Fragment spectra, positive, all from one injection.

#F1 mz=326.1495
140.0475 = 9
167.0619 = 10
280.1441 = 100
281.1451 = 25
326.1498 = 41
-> Ion C18H20N3O3+, likely [M+H]+ of C18H19N3O3; structure open. Eluted at 20.0 min.
Chance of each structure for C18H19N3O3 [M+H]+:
- CC(C)CC(NC(=O)c1cc2c(cn1)[nH]c1ccccc12)C(=O)O: 9%
- CCC(C)C(NC(=O)c1cc2c(cn1)[nH]c1ccccc12)C(=O)O: 5%
- something else: 86%
Assigned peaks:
- m/z 140.0475 C10H6N+
- m/z 280.1441 C17H18N3O+
- m/z 326.1498 precursor

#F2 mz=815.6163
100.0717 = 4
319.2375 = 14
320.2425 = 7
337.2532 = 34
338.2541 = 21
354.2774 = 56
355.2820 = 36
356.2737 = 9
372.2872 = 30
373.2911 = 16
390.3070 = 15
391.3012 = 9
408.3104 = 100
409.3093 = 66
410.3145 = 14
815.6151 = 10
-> The ion is C48H83N2O8+. Eluted at 14.4 min.
Assigned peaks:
- m/z 320.2425 C16H34NO5+
- m/z 338.2541 C16H36NO6+
- m/z 354.2774 C24H36NO+
- m/z 355.2820 C21H39O4+
- m/z 356.2737 C20H38NO4+
- m/z 372.2872 C24H38NO2+
- m/z 408.3104 C24H42NO4+
- m/z 815.6151 precursor

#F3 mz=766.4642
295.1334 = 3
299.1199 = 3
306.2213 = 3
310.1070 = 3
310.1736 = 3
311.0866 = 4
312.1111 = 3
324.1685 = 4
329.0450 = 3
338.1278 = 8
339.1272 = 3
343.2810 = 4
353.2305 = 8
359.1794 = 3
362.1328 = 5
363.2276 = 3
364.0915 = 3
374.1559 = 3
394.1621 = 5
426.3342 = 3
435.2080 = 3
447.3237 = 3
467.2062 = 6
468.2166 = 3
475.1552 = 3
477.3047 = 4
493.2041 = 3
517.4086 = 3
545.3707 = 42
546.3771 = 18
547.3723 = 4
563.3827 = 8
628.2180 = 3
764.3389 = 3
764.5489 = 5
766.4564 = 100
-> No annotation. Eluted at 16.0 min.

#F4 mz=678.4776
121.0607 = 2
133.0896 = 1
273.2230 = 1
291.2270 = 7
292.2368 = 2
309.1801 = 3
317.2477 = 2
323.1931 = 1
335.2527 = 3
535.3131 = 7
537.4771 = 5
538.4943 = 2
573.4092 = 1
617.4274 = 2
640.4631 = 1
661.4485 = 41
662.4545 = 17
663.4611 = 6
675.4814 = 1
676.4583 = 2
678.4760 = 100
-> Ion C35H68NO11+, likely [M+NH4]+ of C35H64O11; structure open. Eluted at 25.1 min.
Chance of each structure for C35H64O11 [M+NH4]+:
- CCCCCCCCCc1ccc(OCCOCCOCCOCCOCCOCCOCCOCCOCCOCCO)cc1: 49%
- CC(C)CCCCCCc1ccc(OCCOCCOCCOCCOCCOCCOCCOCCOCCOCCO)cc1: 4%
- CCCCCCCCCc1ccccc1OCCOCCOCCOCCOCCOCCOCCOCCOCCOCCO: 4%
- CC(C)C(C)CC(C)(C)c1ccc(OCCOCCOCCOCCOCCOCCOCCOCCOCCOCCO)cc1: 4%
- CCCCCCC(C)(C)c1ccc(OCCOCCOCCOCCOCCOCCOCCOCCOCCOCCO)cc1: 4%
- something else: 35%
Assigned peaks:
- m/z 291.2270 C19H31O2+
- m/z 309.1801 C21H25O2+
- m/z 317.2477 C21H33O2+
- m/z 335.2527 C21H35O3+
- m/z 535.3131 C26H47O11+
- m/z 617.4274 C33H61O10+
- m/z 661.4485 C35H65O11+
- m/z 678.4760 precursor

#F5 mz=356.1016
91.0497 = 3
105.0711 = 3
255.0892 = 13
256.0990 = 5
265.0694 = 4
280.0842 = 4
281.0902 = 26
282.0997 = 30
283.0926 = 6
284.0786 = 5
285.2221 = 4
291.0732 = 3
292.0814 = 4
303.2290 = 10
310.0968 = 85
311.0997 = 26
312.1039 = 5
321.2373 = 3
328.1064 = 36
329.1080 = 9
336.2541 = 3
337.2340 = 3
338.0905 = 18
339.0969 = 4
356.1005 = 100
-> Ion C21H14N3O3+, likely [M+H]+ of C21H13N3O3; structure open. Eluted at 19.0 min.
Chance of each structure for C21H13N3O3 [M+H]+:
- O=C(O)c1cc2c([nH]c3ccccc32)c(=O)c(-c2c[nH]c3ccccc23)n1: 33%
- Pityriacitrin B, O=C(O)c1cc2c([nH]c3ccccc32)c(C(=O)c2c[nH]c3ccccc23)n1: 4%
- something else: 63%
Assigned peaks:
- m/z 255.0892 C18H11N2+
- m/z 280.0842 C19H10N3+
- m/z 282.0997 C19H12N3+
- m/z 284.0786 C18H10N3O+
- m/z 310.0968 C20H12N3O+
- m/z 328.1064 C20H14N3O2+
- m/z 338.0905 C21H12N3O2+
- m/z 356.1005 precursor

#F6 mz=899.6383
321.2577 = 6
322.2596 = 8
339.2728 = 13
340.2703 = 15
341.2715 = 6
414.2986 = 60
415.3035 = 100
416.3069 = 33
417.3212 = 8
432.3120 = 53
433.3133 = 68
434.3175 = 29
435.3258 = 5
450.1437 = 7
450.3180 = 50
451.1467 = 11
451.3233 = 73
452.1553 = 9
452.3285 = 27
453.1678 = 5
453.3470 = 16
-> The ion is C52H87N2O10+. Class: Steroids and steroid derivatives. Eluted at 16.8 min.
Assigned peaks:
- m/z 321.2577 C24H33+
- m/z 322.2596 C16H36NO5+
- m/z 414.2986 C26H40NO3+
- m/z 415.3035 C23H43O6+
- m/z 433.3133 C23H45O7+
- m/z 452.1553 C21H26NO10+

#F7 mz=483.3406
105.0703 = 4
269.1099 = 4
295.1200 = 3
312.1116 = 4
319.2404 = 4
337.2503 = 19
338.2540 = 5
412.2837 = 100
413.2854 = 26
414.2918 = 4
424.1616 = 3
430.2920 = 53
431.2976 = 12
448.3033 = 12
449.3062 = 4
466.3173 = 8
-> [M+NH4]+ of C26H43NO6: glycocholic acid, CC(CCC(=O)NCC(=O)O)C1CCC2C3C(O)CC4CC(O)CCC4(C)C3CC(O)C12C, or an isomer much like it. Class: Steroids and steroid derivatives. Eluted at 14.3 min.
Chance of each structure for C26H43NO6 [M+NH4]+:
- glycocholic acid, CC(CCC(=O)NCC(=O)O)C1CCC2C3C(O)CC4CC(O)CCC4(C)C3CC(O)C12C: 36%
- CC(CCC(=O)NCC(=O)O)C1CCC2C3(O)CCC4CC(O)CCC4(C)C3CC(O)C12C: 15%
- glycohyocholic acid, CC(CCC(=O)NCC(=O)O)C1CCC2C3C(O)C(O)C4CC(O)CCC4(C)C3CCC12C: 13%
- CC(CCC(=O)NCC(=O)O)C1CCC2C3CC(O)C4CC(O)CCC4(C)C3CC(O)C12C: 12%
- something else: 24%
Assigned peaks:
- m/z 105.0703 C8H9+
- m/z 319.2404 C24H31+
- m/z 412.2837 C26H38NO3+
- m/z 430.2920 C26H40NO4+
- m/z 448.3033 C26H42NO5+
- m/z 466.3173 C26H44NO6+

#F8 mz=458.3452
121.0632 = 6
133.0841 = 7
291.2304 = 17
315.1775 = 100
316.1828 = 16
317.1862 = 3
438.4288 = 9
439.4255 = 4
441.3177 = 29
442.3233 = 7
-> Ion C25H48NO6+, likely [M+NH4]+ of C25H44O6; structure open. Eluted at 25.9 min.
Chance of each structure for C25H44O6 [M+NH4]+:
- CCCCCCC(C)(C)c1ccc(OCCOCCOCCOCCOCCO)cc1: 26%
- CCCCCCCCCc1ccc(OCCOCCOCCOCCOCCO)cc1: 11%
- CCCCCC(C)(CC)c1ccc(OCCOCCOCCOCCOCCO)cc1: 4%
- something else: 59%
Assigned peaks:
- m/z 121.0632 C8H9O+
- m/z 315.1775 C16H27O6+
- m/z 441.3177 C25H45O6+

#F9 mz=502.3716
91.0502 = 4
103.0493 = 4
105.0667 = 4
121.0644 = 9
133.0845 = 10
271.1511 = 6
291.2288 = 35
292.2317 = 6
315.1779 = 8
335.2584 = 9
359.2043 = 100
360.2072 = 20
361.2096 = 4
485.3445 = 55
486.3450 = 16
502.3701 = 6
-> Ion C27H52NO7+, likely [M+NH4]+ of C27H48O7; structure open. Eluted at 25.9 min.
Chance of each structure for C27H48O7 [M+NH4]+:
- CCCCCCC(C)(C)c1ccc(OCCOCCOCCOCCOCCOCCO)cc1: 16%
- CCCCCCCCCc1ccc(OCCOCCOCCOCCOCCOCCO)cc1: 4%
- something else: 80%
Assigned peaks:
- m/z 121.0644 C8H9O+
- m/z 271.1511 C14H23O5+
- m/z 315.1779 C16H27O6+
- m/z 359.2043 C18H31O7+
- m/z 485.3445 C27H49O7+
- m/z 502.3701 precursor

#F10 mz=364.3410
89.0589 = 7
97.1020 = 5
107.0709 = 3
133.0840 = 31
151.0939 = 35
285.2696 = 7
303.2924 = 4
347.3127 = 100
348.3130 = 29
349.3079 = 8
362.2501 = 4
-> The ion is C20H46NO4+. Class: Organooxygen compounds. Eluted at 30.7 min.
Assigned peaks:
- m/z 97.1020 C7H13+
- m/z 151.0939 C6H15O4+
- m/z 347.3127 C20H43O4+
- m/z 348.3130 C19H42NO4+

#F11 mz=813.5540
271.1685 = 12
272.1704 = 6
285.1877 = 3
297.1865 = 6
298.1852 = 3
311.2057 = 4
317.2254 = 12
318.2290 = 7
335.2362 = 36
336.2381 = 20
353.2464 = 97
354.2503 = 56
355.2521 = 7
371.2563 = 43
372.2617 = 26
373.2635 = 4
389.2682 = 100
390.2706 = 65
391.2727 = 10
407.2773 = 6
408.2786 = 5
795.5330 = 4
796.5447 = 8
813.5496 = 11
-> The ion is C48H77O10+. Class: Steroids and steroid derivatives. Eluted at 15.0 min.
Assigned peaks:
- m/z 271.1685 C18H23O2+
- m/z 311.2057 C14H31O7+
- m/z 317.2254 C24H29+
- m/z 335.2362 C24H31O+
- m/z 353.2464 C24H33O2+
- m/z 371.2563 C24H35O3+
- m/z 389.2682 C24H37O4+
- m/z 407.2773 C24H39O5+
- m/z 795.5330 C48H75O9+
- m/z 813.5496 precursor

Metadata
Source: Streptomyces fradiae
Instrument: micrOTOF-Q II
Study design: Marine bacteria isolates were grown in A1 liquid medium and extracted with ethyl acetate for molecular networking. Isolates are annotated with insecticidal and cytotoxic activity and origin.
Sample metadata: extract: ethyl acetate; medium: A1 liquid medium; method: C18 reverse phase, ESI positive, micrOTOF-Q II; insecticidal activity class: A; material: bacterial culture extract
Data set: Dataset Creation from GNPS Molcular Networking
Tags: Marine, Bacteria
